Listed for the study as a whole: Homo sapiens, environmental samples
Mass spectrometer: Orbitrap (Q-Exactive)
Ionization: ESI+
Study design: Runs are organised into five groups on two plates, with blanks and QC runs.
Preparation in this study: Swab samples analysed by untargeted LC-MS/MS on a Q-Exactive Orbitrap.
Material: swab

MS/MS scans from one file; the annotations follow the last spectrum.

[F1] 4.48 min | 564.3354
83.0860[42][C6H11+] 97.1015[51][C7H13+] 125.0961[92][C8H13O+] 143.0702[40][C7H11O3+] 175.0965[40][C8H15O4+] 189.1119[85][C9H17O4+] 213.1117[44][C11H17O4+] 227.1274[100][C12H19O4+] 245.1378[61][C12H21O5+] 341.1953[37][C18H29O6+] 359.2059[36][C18H31O7+] 369.2276[33][C20H33O6+] 511.2897[37][C27H43O9+] 529.3002[38][C27H45O10+]
[F2] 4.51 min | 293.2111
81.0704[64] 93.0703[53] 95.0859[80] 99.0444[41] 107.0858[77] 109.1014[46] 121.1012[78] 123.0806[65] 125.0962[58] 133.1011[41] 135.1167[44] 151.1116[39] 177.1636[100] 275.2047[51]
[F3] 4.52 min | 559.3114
81.0704[40][C6H9+] 83.0861[40][C6H11+] 89.0602[47][C4H9O2+] 95.0860[43][C7H11+] 97.1016[45][C7H13+] 107.0858[44][C8H11+] 117.0912[100][C6H13O2+] 123.0806[78][C8H11O+] 125.0962[94][C8H13O+] 175.0978[36] 175.1339[39] 189.1120[70][C9H17O4+] 227.1273[78][C12H19O4+] 355.2110[34][C19H31O6+]
[F4] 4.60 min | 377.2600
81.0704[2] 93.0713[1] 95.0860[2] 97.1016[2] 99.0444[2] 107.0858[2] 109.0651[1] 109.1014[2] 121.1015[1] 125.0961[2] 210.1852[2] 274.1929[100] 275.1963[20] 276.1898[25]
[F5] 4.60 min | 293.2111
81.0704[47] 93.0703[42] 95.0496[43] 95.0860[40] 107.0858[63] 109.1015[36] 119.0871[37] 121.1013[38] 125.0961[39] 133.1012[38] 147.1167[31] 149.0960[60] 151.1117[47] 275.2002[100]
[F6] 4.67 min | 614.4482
87.0445[5][C4H7O2+] 89.0602[4][C4H9O2+] 97.0652[17][C6H9O+] 99.0808[8][C6H11O+] 101.0964[6][C6H13O+] 115.0756[82][C6H11O2+] 116.0789[5] 117.0912[100][C6H13O2+] 118.0944[5] 173.1173[5][C9H17O3+] 175.1328[44][C9H19O3+] 227.1272[4][C12H19O4+] 233.1745[17][C12H25O4+] 447.3464[7]
[F7] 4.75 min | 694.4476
87.0445[20][C4H7O2+] 89.0602[81] 95.0859[19][C7H11+] 97.1015[24][C7H13+] 107.0858[22][C8H11+] 124.9997[22][C2H6O4P+] 125.0962[33][C8H13O+] 133.0859[48] 159.1163[17][C12H15+] 183.1743[29][C12H23O+] 184.0732[57][C5H15NO4P+] 189.1130[24][C9H17O4+] 227.1269[34][C12H19O4+] 694.4456[100][precursor]
[F8] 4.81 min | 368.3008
85.1017[9][C6H13+] 89.0602[100][C4H9O2+] 95.0859[9][C7H11+] 97.1016[13][C7H13+] 98.9845[28] 125.0962[19][C8H13O+] 133.0859[48] 143.0103[10] 177.1123[9] 187.0364[26] 189.1120[16][C9H17O4+] 201.1847[9][C12H25O2+] 239.1487[16][C10H23O6+] 351.2741[30][C18H39O6+]
[F9] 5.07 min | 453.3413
85.1017[21][C6H13+] 87.0445[5][C4H7O2+] 89.0602[100][C4H9O2+] 90.0635[5] 117.0912[4][C6H13O2+] 127.1482[3] 133.0859[45] 134.0892[3] 177.1120[12] 199.1690[19][C12H23O2+] 215.2004[4] 283.1748[3] 409.3150[4][C21H45O7+] 453.3367[8]
[F10] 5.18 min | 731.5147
83.0860[2] 85.1017[19][C6H13+] 87.0445[14][C4H7O2+] 89.0602[100][C4H9O2+] 90.0634[4] 117.0911[7][C6H13O2+] 131.0703[4][C6H11O3+] 133.0859[57] 134.0892[3] 141.1636[3] 175.0963[2] 177.1120[14] 221.1379[3] 297.2391[3]
[F11] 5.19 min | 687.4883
83.0861[2] 85.1017[18][C6H13+] 87.0445[14][C4H7O2+] 89.0602[100][C4H9O2+] 90.0634[4] 99.1171[2] 117.0912[6][C6H13O2+] 131.0704[4] 133.0859[51] 134.0892[4] 141.1637[3] 175.0963[2] 177.1120[12] 221.1381[2]
[F12] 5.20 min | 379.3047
85.1017[18][C6H13+] 86.1049[1] 87.0445[2] 89.0602[100][C4H9O2+] 90.0634[5] 107.0705[2] 133.0859[60] 134.0892[5] 151.0963[5][C6H15O4+] 177.1120[8] 195.1225[4][C8H19O5+] 239.1486[27][C10H23O6+] 240.1519[3]

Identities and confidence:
F1 (564.3354): Ion formula C27H50NO11+; adduct and structure open.
F2 (293.2111): Unknown.
F3 (559.3114): C28H47O11+ fits the precursor and fragments; [M+H]+ of C28H46O11. Structure not assigned.
F4 (377.2600): No annotation.
F5 (293.2111): Unknown.
F6 (614.4482): Likely formula C30H60O11 ([M+NH4]+, ion C30H64NO11+).
Possible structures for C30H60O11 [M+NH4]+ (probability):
  CC(O)COC(C)COC(C)COC(C)COC(C)COC(C)COC(C)COC(C)COC(C)COCC1CO1 (in silico): 0.14
  CC(CO)OCC(C)OCC(C)OCC(C)OCC(C)OCC(C)OCC(C)OCC(C)OCC(C)OCC1CO1 (in silico): 0.03
  something else: 0.83
F7 (694.4476): phosphatidylcholine; PC 30:6; C38H64NO8P; [M+H]+. Sum composition; the individual chains are not resolved.
F8 (368.3008): Likely formula C18H38O6 ([M+NH4]+, ion C18H42NO6+). Class: Organooxygen compounds.
Possible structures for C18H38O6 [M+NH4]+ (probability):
  3,6,9,12,15-Pentaoxatricosan-1-ol, CCCCCCCCOCCOCCOCCOCCOCCO: 0.36
  something else: 0.64
F9 (453.3413): Tentative composition C23H49O8+.
F10 (731.5147): Ion formula C36H75O14+; adduct and structure open.
F11 (687.4883): Ion formula C34H71O13+; adduct and structure open. Class: Organooxygen compounds.
F12 (379.3047): Likely formula C20H42O6 ([M+H]+, ion C20H43O6+). Class: Organooxygen compounds.
Possible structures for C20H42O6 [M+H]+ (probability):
  2-[2-[2-[2-(2-decoxyethoxy)ethoxy]ethoxy]ethoxy]ethanol, CCCCCCCCCCOCCOCCOCCOCCOCCO: 0.43
  CCCCCCCCC(C)OCCOCCOCCOCCOCCO: 0.17
  CCCCCCC(C)CCOCCOCCOCCOCCOCCO: 0.04
  something else: 0.36
